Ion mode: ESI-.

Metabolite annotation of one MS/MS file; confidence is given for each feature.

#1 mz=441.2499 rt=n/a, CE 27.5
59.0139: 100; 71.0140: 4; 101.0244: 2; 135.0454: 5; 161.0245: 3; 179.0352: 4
Ion C23H37O8-, likely [M-H]- of C23H38O8; structure open.
Assigned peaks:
- 135.0454: C8H7O2-
- 71.0140: C3H3O2-
- 59.0139: C2H3O2-

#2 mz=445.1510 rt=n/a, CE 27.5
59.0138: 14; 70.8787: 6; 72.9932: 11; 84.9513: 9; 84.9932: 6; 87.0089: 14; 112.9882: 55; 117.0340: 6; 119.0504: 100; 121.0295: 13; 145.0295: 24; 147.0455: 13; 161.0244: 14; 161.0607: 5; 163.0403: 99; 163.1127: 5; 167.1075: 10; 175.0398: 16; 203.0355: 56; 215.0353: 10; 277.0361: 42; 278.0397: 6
Ion C23H25O9-, likely [M-H]- of C23H26O9; structure open.
Assigned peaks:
- 277.0361: C13H9O7-
- 215.0353: C12H7O4-
- 203.0355: C11H7O4-
- 175.0398: C10H7O3-
- 167.1075: C10H15O2-
- 163.1127: C11H15O-
- 163.0403: C9H7O3-
- 161.0607: C10H9O2-
- 161.0244: C9H5O3-
- 147.0455: C9H7O2-
- 145.0295: C9H5O2-
- 121.0295: C7H5O2-
- 119.0504: C8H7O-
- 117.0340: C8H5O-
- 112.9882: C4HO4-
- 87.0089: C3H3O3-
- 84.9932: C3HO3-
- 72.9932: C2HO3-
- 59.0138: C2H3O2-

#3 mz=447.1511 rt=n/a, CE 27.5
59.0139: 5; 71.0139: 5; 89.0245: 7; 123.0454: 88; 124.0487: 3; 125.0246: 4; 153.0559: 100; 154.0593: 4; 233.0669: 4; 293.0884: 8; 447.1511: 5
Composition C19H27O12-; not identified further.
Assigned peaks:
- 447.1511: C19H27O12- (precursor)
- 293.0884: C11H17O9-
- 153.0559: C8H9O3-
- 123.0454: C7H7O2-
- 89.0245: C3H5O3-
- 71.0139: C3H3O2-
- 59.0139: C2H3O2-

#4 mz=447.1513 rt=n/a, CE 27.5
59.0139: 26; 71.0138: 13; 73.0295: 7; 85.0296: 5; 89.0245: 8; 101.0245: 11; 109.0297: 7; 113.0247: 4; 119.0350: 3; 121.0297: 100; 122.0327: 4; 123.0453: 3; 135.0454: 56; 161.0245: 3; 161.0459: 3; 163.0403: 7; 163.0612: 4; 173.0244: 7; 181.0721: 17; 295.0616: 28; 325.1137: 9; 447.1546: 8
Composition C19H27O12-; not identified further. Class: Fatty Acyls.
Assigned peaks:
- 447.1546: C19H27O12- (precursor)
- 325.1137: C12H21O10-
- 181.0721: C6H13O6-
- 163.0612: C6H11O5-
- 163.0403: C9H7O3-
- 135.0454: C8H7O2-
- 121.0297: C7H5O2-
- 113.0247: C5H5O3-
- 109.0297: C6H5O2-
- 101.0245: C4H5O3-
- 89.0245: C3H5O3-
- 85.0296: C4H5O2-
- 73.0295: C3H5O2-
- 71.0138: C3H3O2-
- 59.0139: C2H3O2-

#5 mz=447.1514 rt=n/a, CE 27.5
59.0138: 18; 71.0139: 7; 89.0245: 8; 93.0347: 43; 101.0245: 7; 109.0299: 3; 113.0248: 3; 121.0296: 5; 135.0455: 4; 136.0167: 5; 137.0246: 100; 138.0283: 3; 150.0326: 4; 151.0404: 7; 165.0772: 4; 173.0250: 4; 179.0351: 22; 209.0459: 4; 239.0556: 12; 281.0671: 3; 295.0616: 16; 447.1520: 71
Ion C19H27O12-, likely [M-H]- of C19H28O12; structure open.
Assigned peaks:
- 447.1520: C19H27O12- (precursor)
- 239.0556: C11H11O6-
- 179.0351: C9H7O4-
- 151.0404: C8H7O3-
- 137.0246: C7H5O3-
- 135.0455: C8H7O2-
- 121.0296: C7H5O2-
- 101.0245: C4H5O3-
- 93.0347: C6H5O-
- 89.0245: C3H5O3-
- 71.0139: C3H3O2-
- 59.0138: C2H3O2-

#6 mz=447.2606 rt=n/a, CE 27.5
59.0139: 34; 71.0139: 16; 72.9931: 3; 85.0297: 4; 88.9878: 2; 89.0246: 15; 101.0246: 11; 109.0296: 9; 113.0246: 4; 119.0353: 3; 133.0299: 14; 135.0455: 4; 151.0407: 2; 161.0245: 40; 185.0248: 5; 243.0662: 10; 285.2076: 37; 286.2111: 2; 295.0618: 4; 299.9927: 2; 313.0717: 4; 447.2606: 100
Ion C22H39O9-, likely [M-H]- of C22H40O9; structure open.
Assigned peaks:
- 447.2606: C22H39O9- (precursor)
- 285.2076: C16H29O4-
- 243.0662: C14H11O4-
- 161.0245: C9H5O3-
- 151.0407: C8H7O3-
- 135.0455: C8H7O2-
- 133.0299: C8H5O2-
- 119.0353: C4H7O4-
- 113.0246: C5H5O3-
- 109.0296: C6H5O2-
- 101.0246: C4H5O3-
- 89.0246: C3H5O3-
- 88.9878: C2HO4-
- 85.0297: C4H5O2-
- 72.9931: C2HO3-
- 71.0139: C3H3O2-
- 59.0139: C2H3O2-

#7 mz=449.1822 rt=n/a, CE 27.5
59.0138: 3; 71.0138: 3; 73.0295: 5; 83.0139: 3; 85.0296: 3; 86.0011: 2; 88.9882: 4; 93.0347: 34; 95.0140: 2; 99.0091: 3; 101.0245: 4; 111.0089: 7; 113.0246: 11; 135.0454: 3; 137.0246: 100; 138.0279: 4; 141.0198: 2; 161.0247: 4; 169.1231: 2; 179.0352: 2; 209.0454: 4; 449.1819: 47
Ion C23H29O9-, likely [M-H]- of C23H30O9; structure open.
Assigned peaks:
- 449.1819: C23H29O9- (precursor)
- 209.0454: C10H9O5-
- 137.0246: C7H5O3-
- 113.0246: C5H5O3-
- 111.0089: C5H3O3-
- 93.0347: C6H5O-
- 88.9882: C2HO4-
- 73.0295: C3H5O2-

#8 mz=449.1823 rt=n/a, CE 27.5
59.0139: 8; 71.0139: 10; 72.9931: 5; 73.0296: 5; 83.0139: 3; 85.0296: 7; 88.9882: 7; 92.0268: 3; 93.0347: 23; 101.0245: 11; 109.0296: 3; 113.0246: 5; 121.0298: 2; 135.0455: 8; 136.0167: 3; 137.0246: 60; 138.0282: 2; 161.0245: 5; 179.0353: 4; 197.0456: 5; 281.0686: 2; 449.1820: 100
Ion C23H29O9-, likely [M-H]- of C23H30O9; structure open.
Assigned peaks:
- 449.1820: C23H29O9- (precursor)
- 197.0456: C9H9O5-
- 179.0353: C9H7O4-
- 161.0245: C9H5O3-
- 137.0246: C7H5O3-
- 135.0455: C8H7O2-
- 113.0246: C5H5O3-
- 109.0296: C6H5O2-
- 101.0245: C4H5O3-
- 93.0347: C6H5O-
- 88.9882: C2HO4-
- 85.0296: C4H5O2-
- 83.0139: C4H3O2-
- 73.0296: C3H5O2-
- 72.9931: C2HO3-
- 71.0139: C3H3O2-
- 59.0139: C2H3O2-
